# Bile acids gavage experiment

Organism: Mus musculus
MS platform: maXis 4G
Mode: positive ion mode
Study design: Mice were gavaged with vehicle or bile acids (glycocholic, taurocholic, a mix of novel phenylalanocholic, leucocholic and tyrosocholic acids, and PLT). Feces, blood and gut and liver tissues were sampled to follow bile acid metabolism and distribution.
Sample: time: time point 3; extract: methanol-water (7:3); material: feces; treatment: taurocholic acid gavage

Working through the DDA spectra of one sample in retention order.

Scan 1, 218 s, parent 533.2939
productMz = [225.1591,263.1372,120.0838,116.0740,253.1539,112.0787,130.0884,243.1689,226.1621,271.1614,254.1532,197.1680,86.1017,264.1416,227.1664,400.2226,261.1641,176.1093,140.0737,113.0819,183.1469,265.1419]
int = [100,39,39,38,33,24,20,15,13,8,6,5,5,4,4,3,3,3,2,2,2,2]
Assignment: Ion C27H41N4O7+, likely [M+H]+ of C27H40N4O7; structure open. (p = 0.93).
Peaks: 225.1591 = C12H21N2O2+ | 243.1689 = C12H23N2O3+ | 253.1539 = C13H21N2O3+ | 254.1532 = C17H20NO+ | 271.1614 = C8H23N4O6+

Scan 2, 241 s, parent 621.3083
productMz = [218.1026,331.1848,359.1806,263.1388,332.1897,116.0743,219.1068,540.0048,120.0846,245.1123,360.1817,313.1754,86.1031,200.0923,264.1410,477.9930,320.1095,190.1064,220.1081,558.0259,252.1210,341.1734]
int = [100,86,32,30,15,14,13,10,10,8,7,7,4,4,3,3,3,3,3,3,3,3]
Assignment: Ion C30H45N4O10+, likely [M+H]+ of C30H44N4O10; structure open. (p = 0.92).
Peaks: 218.1026 = C9H16NO5+ | 245.1123 = C10H17N2O5+ | 263.1388 = C14H19N2O3+ | 313.1754 = C15H25N2O5+

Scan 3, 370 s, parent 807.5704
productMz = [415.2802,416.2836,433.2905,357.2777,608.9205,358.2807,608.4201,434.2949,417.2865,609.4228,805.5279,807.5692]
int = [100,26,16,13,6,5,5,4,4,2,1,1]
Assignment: Composition C48H80NaO8+; not identified further. Class: Steroids and steroid derivatives. (p = 1.00).
Peaks: 415.2802 = C24H40NaO4+ | 807.5692 = precursor

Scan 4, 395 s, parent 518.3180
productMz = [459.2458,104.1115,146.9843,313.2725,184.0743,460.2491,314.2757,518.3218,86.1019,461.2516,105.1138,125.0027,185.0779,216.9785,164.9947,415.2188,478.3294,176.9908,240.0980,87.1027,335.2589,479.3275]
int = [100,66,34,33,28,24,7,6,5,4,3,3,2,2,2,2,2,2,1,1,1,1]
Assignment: [M+Na]+ of LPC 16:0, C24H50NO7P. (p = 0.96).
Peaks: 146.9843 = C4H4O4P+ | 313.2725 = C19H37O3+ | 459.2458 = C21H41NaO7P+ (C3H9N lost) | 518.3218 = precursor

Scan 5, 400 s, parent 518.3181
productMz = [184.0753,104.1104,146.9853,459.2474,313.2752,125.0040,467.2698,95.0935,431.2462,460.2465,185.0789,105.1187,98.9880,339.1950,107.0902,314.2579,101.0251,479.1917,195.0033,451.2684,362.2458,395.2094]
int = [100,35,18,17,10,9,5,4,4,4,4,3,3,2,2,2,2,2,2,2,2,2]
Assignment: Composition C24H50NNaO7P+; not identified further. Class: Glycerophospholipids. (p = 1.00).
Peaks: 146.9853 = C4H4O4P+ | 184.0753 = C12H10NO+ | 313.2752 = C19H37O3+ | 459.2474 = C21H41NaO7P+ (C3H9N lost)

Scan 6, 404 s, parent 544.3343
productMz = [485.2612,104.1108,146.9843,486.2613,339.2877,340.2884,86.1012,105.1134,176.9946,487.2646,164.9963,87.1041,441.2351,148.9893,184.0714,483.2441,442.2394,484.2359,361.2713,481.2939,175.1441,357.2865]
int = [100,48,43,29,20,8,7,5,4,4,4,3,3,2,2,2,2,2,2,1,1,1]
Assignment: Ion C26H52NNaO7P+, likely [M+Na]+ of C26H52NO7P; structure open. Class: Glycerophospholipids. (p = 0.97).
Peaks: 146.9843 = C4H4O4P+ | 485.2612 = C23H43NaO7P+ (C3H9N lost) | 486.2613 = C22H42NNaO7P+ (C4H10 lost)

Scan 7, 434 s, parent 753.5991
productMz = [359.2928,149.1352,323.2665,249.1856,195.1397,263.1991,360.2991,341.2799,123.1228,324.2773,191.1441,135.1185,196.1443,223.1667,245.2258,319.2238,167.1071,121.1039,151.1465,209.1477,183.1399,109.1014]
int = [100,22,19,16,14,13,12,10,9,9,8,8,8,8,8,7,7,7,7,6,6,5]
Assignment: Composition C48H81O6+; not identified further. (p = 0.97).
Peaks: 109.1014 = C8H13+ | 167.1071 = C10H15O2+ | 191.1441 = C13H19O+ | 195.1397 = C12H19O2+ | 245.2258 = C18H29+ | 249.1856 = C16H25O2+ | 263.1991 = C17H27O2+ | 359.2928 = C24H39O2+

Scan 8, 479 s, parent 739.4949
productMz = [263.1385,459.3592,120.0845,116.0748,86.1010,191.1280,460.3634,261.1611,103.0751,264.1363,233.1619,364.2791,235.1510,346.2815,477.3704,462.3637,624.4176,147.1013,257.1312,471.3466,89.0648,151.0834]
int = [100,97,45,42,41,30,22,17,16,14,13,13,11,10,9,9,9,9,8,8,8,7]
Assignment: Ion C42H67N4O7+, likely [M+H]+ of C42H66N4O7; structure open. Class: Carboxylic acids and derivatives. (p = 0.93).
Peaks: 103.0751 = C5H11O2+ | 147.1013 = C7H15O3+ | 233.1619 = C9H21N4O3+ | 257.1312 = C20H17+ | 261.1611 = C15H21N2O2+ | 263.1385 = C14H19N2O3+ | 364.2791 = C17H38N3O5+ | 459.3592 = C28H47N2O3+ | 624.4176 = C40H54N3O3+

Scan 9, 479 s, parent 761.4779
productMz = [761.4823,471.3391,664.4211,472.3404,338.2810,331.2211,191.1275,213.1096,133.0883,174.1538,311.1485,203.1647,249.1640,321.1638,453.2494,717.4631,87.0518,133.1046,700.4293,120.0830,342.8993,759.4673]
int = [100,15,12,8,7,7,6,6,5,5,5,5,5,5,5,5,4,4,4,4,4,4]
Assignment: Ion C42H66N4NaO7+, likely [M+Na]+ of C42H66N4O7; structure open. Class: Carboxylic acids and derivatives. Another ion of the same compound would help confirm this. (p = 0.92).
Peaks: 203.1647 = C11H23O3+ | 249.1640 = C19H21+ | 700.4293 = C40H59N3NaO6+ (C2H7NO lost) | 761.4823 = precursor

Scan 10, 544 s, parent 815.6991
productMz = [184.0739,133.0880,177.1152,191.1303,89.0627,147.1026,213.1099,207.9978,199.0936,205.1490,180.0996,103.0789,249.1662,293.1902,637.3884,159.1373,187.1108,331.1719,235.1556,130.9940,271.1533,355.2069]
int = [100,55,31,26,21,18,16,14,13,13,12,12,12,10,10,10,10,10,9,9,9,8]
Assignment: SM 42:1;O2, C47H95N2O6P, [M+H]+; sphingomyelin by its class-specific fragments. Sum composition; the individual chains are not resolved.
Peaks: 147.1026 = C7H15O3+ | 159.1373 = C9H19O2+ | 184.0739 = C5H15NO4P+ | 187.1108 = C13H15O+
